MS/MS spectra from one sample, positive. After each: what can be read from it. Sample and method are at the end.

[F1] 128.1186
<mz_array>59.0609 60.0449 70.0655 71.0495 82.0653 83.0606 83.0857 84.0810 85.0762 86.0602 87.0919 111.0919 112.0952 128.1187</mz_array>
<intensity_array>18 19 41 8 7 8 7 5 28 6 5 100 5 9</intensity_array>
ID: Ion formula C6H14N3+; adduct and structure open. RT = 6.8 min.
Assigned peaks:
  128.1187 = C6H14N3+ (precursor)
  111.0919 = C6H11N2+ loss of NH3
  87.0919 = C4H11N2+ loss of C2H3N
  85.0762 = C4H9N2+ loss of C2H5N
  84.0810 = C5H10N+ loss of CH4N2
  83.0606 = C4H7N2+ loss of C2H7N
  82.0653 = C5H8N+ loss of CH6N2
  70.0655 = C4H8N+ loss of C2H6N2
  59.0609 = C2H7N2+ loss of C4H7N
Ranked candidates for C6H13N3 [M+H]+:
  2-(2-methyl-4,5-dihydroimidazol-1-yl)ethanamine, CC1=NCCN1CCN: 10%
  something else: 90%

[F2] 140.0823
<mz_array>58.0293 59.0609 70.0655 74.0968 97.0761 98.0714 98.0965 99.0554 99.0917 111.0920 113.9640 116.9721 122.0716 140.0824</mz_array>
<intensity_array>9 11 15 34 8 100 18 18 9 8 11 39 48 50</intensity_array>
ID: Likely formula C6H9N3O ([M+H]+, ion C6H10N3O+). RT = 7.0 min.
Assigned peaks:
  140.0824 = C6H10N3O+ (precursor)
  122.0716 = C6H8N3+ loss of H2O
  99.0554 = C4H7N2O+ loss of C2H3N
  98.0714 = C4H8N3+ loss of C2H2O
  97.0761 = C5H9N2+ loss of HNCO
  70.0655 = C4H8N+ loss of C2H2N2O
  59.0609 = C2H7N2+ loss of C4H3NO
  58.0293 = C2H4NO+ loss of C4H6N2

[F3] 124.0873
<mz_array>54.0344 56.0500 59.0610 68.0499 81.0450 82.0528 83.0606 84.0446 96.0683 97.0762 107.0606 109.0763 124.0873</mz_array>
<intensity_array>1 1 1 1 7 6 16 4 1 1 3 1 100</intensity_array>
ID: Ion formula C6H10N3+; adduct and structure open. RT = 6.9 min.
Assigned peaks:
  124.0873 = C6H10N3+ (precursor)
  107.0606 = C6H7N2+ loss of NH3
  97.0762 = C5H9N2+ loss of HCN
  83.0606 = C4H7N2+ loss of C2H3N
  81.0450 = C4H5N2+ loss of C2H5N
  68.0499 = C4H6N+ loss of C2H4N2
  59.0610 = C2H7N2+ loss of C4H3N
  56.0500 = C3H6N+ loss of C3H4N2
  54.0344 = C3H4N+ loss of C3H6N2

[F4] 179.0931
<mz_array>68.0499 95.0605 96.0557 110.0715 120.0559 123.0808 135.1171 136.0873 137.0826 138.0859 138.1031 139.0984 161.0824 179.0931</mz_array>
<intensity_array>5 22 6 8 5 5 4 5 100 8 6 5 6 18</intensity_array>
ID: Ion formula C8H11N4O+; adduct and structure open. RT = 7.2 min.
Assigned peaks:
  179.0931 = C8H11N4O+ (precursor)
  161.0824 = C8H9N4+ loss of H2O
  137.0826 = C6H9N4+ loss of C2H2O
  136.0873 = C7H10N3+ loss of HNCO
  120.0559 = C6H6N3+ loss of C2H5NO
  110.0715 = C5H8N3+ loss of C3H3NO
  96.0557 = C4H6N3+ loss of C4H5NO
  95.0605 = C5H7N2+ loss of C3H4N2O
  68.0499 = C4H6N+

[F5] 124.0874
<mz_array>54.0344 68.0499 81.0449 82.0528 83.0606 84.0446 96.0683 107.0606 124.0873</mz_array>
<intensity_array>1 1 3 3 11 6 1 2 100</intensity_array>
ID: Ion formula C6H10N3+; adduct and structure open. RT = 6.7 min.
Assigned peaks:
  124.0873 = C6H10N3+ (precursor)
  107.0606 = C6H7N2+ loss of NH3
  83.0606 = C4H7N2+ loss of C2H3N
  81.0449 = C4H5N2+ loss of C2H5N
  68.0499 = C4H6N+ loss of C2H4N2
  54.0344 = C3H4N+ loss of C3H6N2

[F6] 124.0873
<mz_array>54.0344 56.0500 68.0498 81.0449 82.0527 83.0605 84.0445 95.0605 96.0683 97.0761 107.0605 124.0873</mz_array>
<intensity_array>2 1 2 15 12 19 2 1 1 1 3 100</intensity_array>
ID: Ion formula C6H10N3+; adduct and structure open. RT = 7.3 min.
Assigned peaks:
  124.0873 = C6H10N3+ (precursor)
  107.0605 = C6H7N2+ loss of NH3
  97.0761 = C5H9N2+ loss of HCN
  95.0605 = C5H7N2+ loss of CH3N
  83.0605 = C4H7N2+ loss of C2H3N
  81.0449 = C4H5N2+ loss of C2H5N
  68.0498 = C4H6N+ loss of C2H4N2
  56.0500 = C3H6N+ loss of C3H4N2
  54.0344 = C3H4N+ loss of C3H6N2

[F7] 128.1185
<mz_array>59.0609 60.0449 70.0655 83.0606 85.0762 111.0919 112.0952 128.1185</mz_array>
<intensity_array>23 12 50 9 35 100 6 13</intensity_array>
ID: Ion formula C6H14N3+; adduct and structure open. RT = 7.2 min.
Assigned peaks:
  128.1185 = C6H14N3+ (precursor)
  111.0919 = C6H11N2+ loss of NH3
  85.0762 = C4H9N2+ loss of C2H5N
  83.0606 = C4H7N2+ loss of C2H7N
  70.0655 = C4H8N+ loss of C2H6N2
  59.0609 = C2H7N2+ loss of C4H7N
Ranked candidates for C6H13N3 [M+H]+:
  2-(2-methyl-4,5-dihydroimidazol-1-yl)ethanamine, CC1=NCCN1CCN: 10%
  something else: 90%

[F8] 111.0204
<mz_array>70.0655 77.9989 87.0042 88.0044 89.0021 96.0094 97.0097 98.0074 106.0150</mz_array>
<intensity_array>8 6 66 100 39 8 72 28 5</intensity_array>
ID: No confident match or formula. RT = 6.3 min

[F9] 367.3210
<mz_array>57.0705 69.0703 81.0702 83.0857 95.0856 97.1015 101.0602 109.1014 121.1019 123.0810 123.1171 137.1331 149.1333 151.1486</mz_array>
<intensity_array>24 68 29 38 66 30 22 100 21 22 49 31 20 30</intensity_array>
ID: Likely formula C23H42O3 ([M+H]+, ion C23H43O3+). RT = 6.5 min.
Assigned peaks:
  151.1486 = C11H19+
  149.1333 = C11H17+
  137.1331 = C10H17+
  123.1171 = C9H15+
  109.1014 = C8H13+
  101.0602 = C5H9O2+
  97.1015 = C7H13+
  95.0856 = C7H11+
  83.0857 = C6H11+
  81.0702 = C6H9+
  69.0703 = C5H9+
  57.0705 = C4H9+

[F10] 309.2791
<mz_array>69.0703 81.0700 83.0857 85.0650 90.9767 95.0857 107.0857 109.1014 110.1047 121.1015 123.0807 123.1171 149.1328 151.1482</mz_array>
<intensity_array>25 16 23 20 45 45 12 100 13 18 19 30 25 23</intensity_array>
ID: Ion formula C20H37O2+; adduct and structure open. RT = 6.1 min.
Assigned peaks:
  151.1482 = C11H19+
  149.1328 = C11H17+
  123.1171 = C9H15+
  109.1014 = C8H13+
  107.0857 = C8H11+
  95.0857 = C7H11+
  85.0650 = C5H9O+
  83.0857 = C6H11+
  81.0700 = C6H9+
  69.0703 = C5H9+

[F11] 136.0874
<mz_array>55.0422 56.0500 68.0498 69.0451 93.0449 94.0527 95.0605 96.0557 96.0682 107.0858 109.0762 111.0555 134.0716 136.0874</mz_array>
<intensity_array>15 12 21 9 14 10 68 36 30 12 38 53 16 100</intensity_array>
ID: Ion formula C7H10N3+; adduct and structure open. RT = 7.0 min.
Assigned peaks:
  136.0874 = C7H10N3+ (precursor)
  109.0762 = C6H9N2+ loss of HCN
  96.0557 = C4H6N3+ loss of C3H4
  95.0605 = C5H7N2+ loss of C2H3N
  94.0527 = C5H6N2+•
  93.0449 = C5H5N2+ loss of C2H5N
  69.0451 = C3H5N2+ loss of C4H5N
  68.0498 = C4H6N+ loss of C3H4N2
  56.0500 = C3H6N+ loss of C4H4N2

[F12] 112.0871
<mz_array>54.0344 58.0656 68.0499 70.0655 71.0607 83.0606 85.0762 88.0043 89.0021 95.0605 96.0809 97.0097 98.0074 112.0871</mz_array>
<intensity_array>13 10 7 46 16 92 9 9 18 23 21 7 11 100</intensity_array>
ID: Ion formula C5H10N3+; adduct and structure open. RT = 7.1 min.
Assigned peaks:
  112.0871 = C5H10N3+ (precursor)
  95.0605 = C5H7N2+ loss of NH3
  85.0762 = C4H9N2+ loss of HCN
  83.0606 = C4H7N2+ loss of CH3N
  71.0607 = C3H7N2+ loss of C2H3N
  70.0655 = C4H8N+ loss of CH2N2
  68.0499 = C4H6N+ loss of CH4N2
  58.0656 = C3H8N+ loss of C2H2N2
  54.0344 = C3H4N+ loss of C2H6N2

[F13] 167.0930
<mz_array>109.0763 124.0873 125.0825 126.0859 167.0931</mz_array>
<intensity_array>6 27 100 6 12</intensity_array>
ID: Likely formula C7H10N4O ([M+H]+, ion C7H11N4O+). Class: Organonitrogen compounds. RT = 7.3 min.
Assigned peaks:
  167.0931 = C7H11N4O+ (precursor)
  125.0825 = C5H9N4+ loss of C2H2O
  124.0873 = C6H10N3+ loss of HNCO
  109.0763 = C6H9N2+ loss of CH2N2O
Ranked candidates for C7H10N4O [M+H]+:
  CC(=O)Nc1nc(C)nc(C)n1 (in silico): 6%
  CC(=O)Nc1nnc(C)c(C)n1 (in silico): 5%
  N-[6-(methylamino)pyrimidin-4-yl]acetamide, CNc1cc(NC(C)=O)ncn1: 4%
  something else: 85%

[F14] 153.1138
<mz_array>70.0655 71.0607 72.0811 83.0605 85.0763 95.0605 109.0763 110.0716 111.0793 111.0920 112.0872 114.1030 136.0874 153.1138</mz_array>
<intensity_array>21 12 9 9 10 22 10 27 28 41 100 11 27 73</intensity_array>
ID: Ion formula C7H13N4+; adduct and structure open. RT = 7.0 min.
Assigned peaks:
  153.1138 = C7H13N4+ (precursor)
  136.0874 = C7H10N3+ loss of NH3
  114.1030 = C5H12N3+ loss of C2HN
  112.0872 = C5H10N3+ loss of C2H3N
  111.0920 = C6H11N2+ loss of CH2N2
  110.0716 = C5H8N3+ loss of C2H5N
  109.0763 = C6H9N2+ loss of CH4N2
  95.0605 = C5H7N2+ loss of C2H6N2
  85.0763 = C4H9N2+ loss of C3H4N2
  83.0605 = C4H7N2+ loss of C3H6N2
  72.0811 = C4H10N+ loss of C3H3N3
  71.0607 = C3H7N2+ loss of C4H6N2
  70.0655 = C4H8N+ loss of C3H5N3

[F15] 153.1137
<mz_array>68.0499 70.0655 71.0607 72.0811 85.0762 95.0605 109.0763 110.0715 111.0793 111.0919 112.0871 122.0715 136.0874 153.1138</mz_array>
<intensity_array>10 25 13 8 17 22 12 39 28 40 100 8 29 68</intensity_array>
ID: Ion formula C7H13N4+; adduct and structure open. RT = 7.2 min.
Assigned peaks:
  153.1138 = C7H13N4+ (precursor)
  136.0874 = C7H10N3+ loss of NH3
  122.0715 = C6H8N3+ loss of CH5N
  112.0871 = C5H10N3+ loss of C2H3N
  111.0919 = C6H11N2+ loss of CH2N2
  110.0715 = C5H8N3+ loss of C2H5N
  109.0763 = C6H9N2+ loss of CH4N2
  95.0605 = C5H7N2+ loss of C2H6N2
  85.0762 = C4H9N2+ loss of C3H4N2
  72.0811 = C4H10N+ loss of C3H3N3
  71.0607 = C3H7N2+ loss of C4H6N2
  70.0655 = C4H8N+ loss of C3H5N3
  68.0499 = C4H6N+ loss of C3H7N3

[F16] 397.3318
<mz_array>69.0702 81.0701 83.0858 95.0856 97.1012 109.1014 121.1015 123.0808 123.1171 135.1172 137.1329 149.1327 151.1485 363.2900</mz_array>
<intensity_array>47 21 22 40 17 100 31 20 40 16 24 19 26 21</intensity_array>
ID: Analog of FA 22:1; mass difference +58.0055, +C2H2O2. Formula C24H44O4, [M+H]+. The scaffold is a hypothesis. RT = 6.0 min.
Assigned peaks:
  151.1485 = C11H19+
  149.1327 = C11H17+
  137.1329 = C10H17+
  135.1172 = C10H15+
  123.1171 = C9H15+
  109.1014 = C8H13+
  97.1012 = C7H13+
  95.0856 = C7H11+
  83.0858 = C6H11+
  81.0701 = C6H9+
  69.0702 = C5H9+

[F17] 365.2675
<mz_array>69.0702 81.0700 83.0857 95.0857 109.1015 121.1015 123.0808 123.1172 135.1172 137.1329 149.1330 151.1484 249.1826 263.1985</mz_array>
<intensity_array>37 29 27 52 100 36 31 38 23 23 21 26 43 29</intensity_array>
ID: Ion formula C22H37O4+; adduct and structure open. Possibly formed in the source. RT = 5.9 min.
Assigned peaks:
  151.1484 = C11H19+
  149.1330 = C11H17+
  137.1329 = C10H17+
  135.1172 = C10H15+
  123.1172 = C9H15+
  109.1015 = C8H13+
  95.0857 = C7H11+
  83.0857 = C6H11+
  81.0700 = C6H9+
  69.0702 = C5H9+

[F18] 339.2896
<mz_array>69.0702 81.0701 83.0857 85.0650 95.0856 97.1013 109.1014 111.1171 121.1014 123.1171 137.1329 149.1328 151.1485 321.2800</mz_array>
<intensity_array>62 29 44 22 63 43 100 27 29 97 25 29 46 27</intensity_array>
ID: Ion formula C21H39O3+; adduct and structure open. RT = 6.2 min.
Assigned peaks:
  321.2800 = C21H37O2+ loss of H2O
  151.1485 = C11H19+
  149.1328 = C11H17+
  137.1329 = C10H17+
  123.1171 = C9H15+
  111.1171 = C8H15+
  109.1014 = C8H13+
  97.1013 = C7H13+
  95.0856 = C7H11+
  85.0650 = C5H9O+
  83.0857 = C6H11+
  81.0701 = C6H9+
  69.0702 = C5H9+

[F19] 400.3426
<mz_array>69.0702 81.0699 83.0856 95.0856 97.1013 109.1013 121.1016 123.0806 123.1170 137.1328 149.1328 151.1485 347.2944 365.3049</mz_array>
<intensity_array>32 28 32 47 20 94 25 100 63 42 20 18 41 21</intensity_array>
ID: Ion formula C23H46NO4+; adduct and structure open. RT = 5.9 min.
Assigned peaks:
  365.3049 = C23H41O3+ loss of H2O + NH3
  347.2944 = C23H39O2+ loss of 2 H2O + NH3
  151.1485 = C11H19+
  149.1328 = C11H17+
  137.1328 = C10H17+
  123.1170 = C9H15+
  109.1013 = C8H13+
  97.1013 = C7H13+
  95.0856 = C7H11+
  83.0856 = C6H11+
  81.0699 = C6H9+
  69.0702 = C5H9+

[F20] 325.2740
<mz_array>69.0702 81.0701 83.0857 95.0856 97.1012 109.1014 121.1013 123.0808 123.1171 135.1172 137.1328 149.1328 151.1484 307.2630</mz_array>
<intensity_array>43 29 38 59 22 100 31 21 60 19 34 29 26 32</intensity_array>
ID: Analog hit: FA 18:2;O | [M+H]+ | delta +28.0313 | +C2H4. Ion C20H37O3+, neutral C20H36O3. Most simply C2H4 more (chain two carbons longer, or two methyls), position undetermined. The scaffold is a hypothesis. RT = 5.8 min.
Assigned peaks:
  307.2630 = C20H35O2+ loss of H2O
  151.1484 = C11H19+
  149.1328 = C11H17+
  137.1328 = C10H17+
  135.1172 = C10H15+
  123.1171 = C9H15+
  109.1014 = C8H13+
  97.1012 = C7H13+
  95.0856 = C7H11+
  83.0857 = C6H11+
  81.0701 = C6H9+
  69.0702 = C5H9+

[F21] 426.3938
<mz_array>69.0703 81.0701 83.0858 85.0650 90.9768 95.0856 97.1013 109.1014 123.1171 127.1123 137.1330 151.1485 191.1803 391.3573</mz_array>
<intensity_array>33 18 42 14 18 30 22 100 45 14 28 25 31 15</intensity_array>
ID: Likely formula C26H48O3 ([M+NH4]+, ion C26H52NO3+). RT = 7.1 min.
Assigned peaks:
  391.3573 = C26H47O2+ loss of H2O + NH3
  191.1803 = C14H23+
  151.1485 = C11H19+
  137.1330 = C10H17+
  127.1123 = C8H15O+
  123.1171 = C9H15+
  109.1014 = C8H13+
  97.1013 = C7H13+
  95.0856 = C7H11+
  85.0650 = C5H9O+
  83.0858 = C6H11+
  81.0701 = C6H9+
  69.0703 = C5H9+

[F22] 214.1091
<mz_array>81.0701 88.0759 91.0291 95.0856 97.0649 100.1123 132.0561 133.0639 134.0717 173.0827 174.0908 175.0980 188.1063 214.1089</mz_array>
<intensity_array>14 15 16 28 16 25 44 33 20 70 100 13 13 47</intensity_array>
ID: Tentative composition C11H12N5+. RT = 7.3 min.
Assigned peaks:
  214.1089 = C11H12N5+ (precursor)
  188.1063 = C10H12N4+•
  175.0980 = C9H11N4+ loss of C2HN
  174.0908 = C9H10N4+•
  173.0827 = C9H9N4+ loss of C2H3N
  134.0717 = C7H8N3+ loss of C4H4N2
  133.0639 = C7H7N3+•
  132.0561 = C7H6N3+ loss of C4H6N2
  91.0291 = C5H3N2+
  81.0701 = C6H9+

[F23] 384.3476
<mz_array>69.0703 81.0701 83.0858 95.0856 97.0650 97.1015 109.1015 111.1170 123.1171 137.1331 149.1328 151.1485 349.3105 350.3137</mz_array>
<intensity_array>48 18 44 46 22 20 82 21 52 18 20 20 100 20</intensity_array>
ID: Likely formula C23H42O3 ([M+NH4]+, ion C23H46NO3+). RT = 6.3 min.
Assigned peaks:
  349.3105 = C23H41O2+ loss of H2O + NH3
  151.1485 = C11H19+
  149.1328 = C11H17+
  137.1331 = C10H17+
  123.1171 = C9H15+
  111.1170 = C8H15+
  109.1015 = C8H13+
  97.1015 = C7H13+
  97.0650 = C6H9O+
  95.0856 = C7H11+
  83.0858 = C6H11+
  81.0701 = C6H9+
  69.0703 = C5H9+

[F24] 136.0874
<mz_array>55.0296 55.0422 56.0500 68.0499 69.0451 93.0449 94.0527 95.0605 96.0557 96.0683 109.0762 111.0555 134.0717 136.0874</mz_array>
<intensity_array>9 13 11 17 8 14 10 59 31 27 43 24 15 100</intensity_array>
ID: Ion formula C7H10N3+; adduct and structure open. RT = 7.2 min.
Assigned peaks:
  136.0874 = C7H10N3+ (precursor)
  109.0762 = C6H9N2+ loss of HCN
  96.0557 = C4H6N3+ loss of C3H4
  95.0605 = C5H7N2+ loss of C2H3N
  94.0527 = C5H6N2+•
  93.0449 = C5H5N2+ loss of C2H5N
  69.0451 = C3H5N2+ loss of C4H5N
  68.0499 = C4H6N+ loss of C3H4N2
  56.0500 = C3H6N+ loss of C4H4N2
  55.0296 = C2H3N2+ loss of C5H7N

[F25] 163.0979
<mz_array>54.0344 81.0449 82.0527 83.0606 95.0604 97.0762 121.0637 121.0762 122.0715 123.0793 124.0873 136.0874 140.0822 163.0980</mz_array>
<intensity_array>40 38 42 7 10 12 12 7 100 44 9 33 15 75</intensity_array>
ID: Ion formula C8H11N4+; adduct and structure open. RT = 7.2 min.
Assigned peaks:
  163.0980 = C8H11N4+ (precursor)
  136.0874 = C7H10N3+ loss of HCN
  124.0873 = C6H10N3+ loss of C2HN
  122.0715 = C6H8N3+ loss of C2H3N
  121.0762 = C7H9N2+ loss of CH2N2
  121.0637 = C6H7N3+•
  97.0762 = C5H9N2+ loss of C3H2N2
  95.0604 = C5H7N2+ loss of C3H4N2
  83.0606 = C4H7N2+ loss of C4H4N2
  81.0449 = C4H5N2+ loss of C4H6N2
  54.0344 = C3H4N+

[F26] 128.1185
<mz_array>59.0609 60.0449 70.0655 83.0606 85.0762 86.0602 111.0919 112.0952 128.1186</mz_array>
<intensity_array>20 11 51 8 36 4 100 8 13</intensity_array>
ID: Ion formula C6H14N3+; adduct and structure open. RT = 7.0 min.
Assigned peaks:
  128.1186 = C6H14N3+ (precursor)
  111.0919 = C6H11N2+ loss of NH3
  85.0762 = C4H9N2+ loss of C2H5N
  83.0606 = C4H7N2+ loss of C2H7N
  70.0655 = C4H8N+ loss of C2H6N2
  59.0609 = C2H7N2+ loss of C4H7N
Ranked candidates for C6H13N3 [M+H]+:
  2-(2-methyl-4,5-dihydroimidazol-1-yl)ethanamine, CC1=NCCN1CCN: 10%
  something else: 90%

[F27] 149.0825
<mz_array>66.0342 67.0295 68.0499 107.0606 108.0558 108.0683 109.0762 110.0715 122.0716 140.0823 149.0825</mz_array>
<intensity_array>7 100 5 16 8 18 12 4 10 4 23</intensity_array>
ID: Ion formula C7H9N4+; adduct and structure open. RT = 7.2 min.
Assigned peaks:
  149.0825 = C7H9N4+ (precursor)
  122.0716 = C6H8N3+ loss of HCN
  109.0762 = C6H9N2+ loss of CN2
  108.0683 = C6H8N2+•
  108.0558 = C5H6N3+ loss of C2H3N
  107.0606 = C6H7N2+ loss of CH2N2
  68.0499 = C4H6N+ loss of C3H3N3
  67.0295 = C3H3N2+ loss of C4H6N2
  66.0342 = C4H4N+ loss of C3H5N3

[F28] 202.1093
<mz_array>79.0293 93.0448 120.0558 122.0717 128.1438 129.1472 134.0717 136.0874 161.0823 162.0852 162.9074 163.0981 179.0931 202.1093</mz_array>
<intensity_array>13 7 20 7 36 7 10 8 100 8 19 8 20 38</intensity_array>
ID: Ion formula C10H12N5+; adduct and structure open. RT = 7.2 min.
Assigned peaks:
  202.1093 = C10H12N5+ (precursor)
  163.0981 = C8H11N4+ loss of C2HN
  161.0823 = C8H9N4+ loss of C2H3N
  136.0874 = C7H10N3+ loss of C3H2N2
  134.0717 = C7H8N3+ loss of C3H4N2
  122.0717 = C6H8N3+ loss of C4H4N2
  120.0558 = C6H6N3+ loss of C4H6N2
  93.0448 = C5H5N2+
  79.0293 = C4H3N2+

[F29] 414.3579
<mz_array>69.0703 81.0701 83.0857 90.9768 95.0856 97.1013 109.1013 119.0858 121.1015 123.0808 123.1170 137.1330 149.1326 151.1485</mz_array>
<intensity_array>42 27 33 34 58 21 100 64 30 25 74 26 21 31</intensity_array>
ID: Ion formula C24H48NO4+; adduct and structure open. RT = 6.1 min.
Assigned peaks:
  151.1485 = C11H19+
  149.1326 = C11H17+
  137.1330 = C10H17+
  123.1170 = C9H15+
  119.0858 = C9H11+
  109.1013 = C8H13+
  97.1013 = C7H13+
  95.0856 = C7H11+
  83.0857 = C6H11+
  81.0701 = C6H9+
  69.0703 = C5H9+

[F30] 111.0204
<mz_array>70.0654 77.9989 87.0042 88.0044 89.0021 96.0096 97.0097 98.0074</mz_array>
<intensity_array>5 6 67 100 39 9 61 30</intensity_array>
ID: Not annotated. RT = 6.1 min

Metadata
Species: Mus musculus
Mass spectrometer: Q Exactive
Study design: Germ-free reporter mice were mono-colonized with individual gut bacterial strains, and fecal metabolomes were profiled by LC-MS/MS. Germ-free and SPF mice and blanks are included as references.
Material: feces
Treatment: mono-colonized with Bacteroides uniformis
Project: Mono-Colonized GF Reporter Mice
Keywords: Germ-free, Mouse
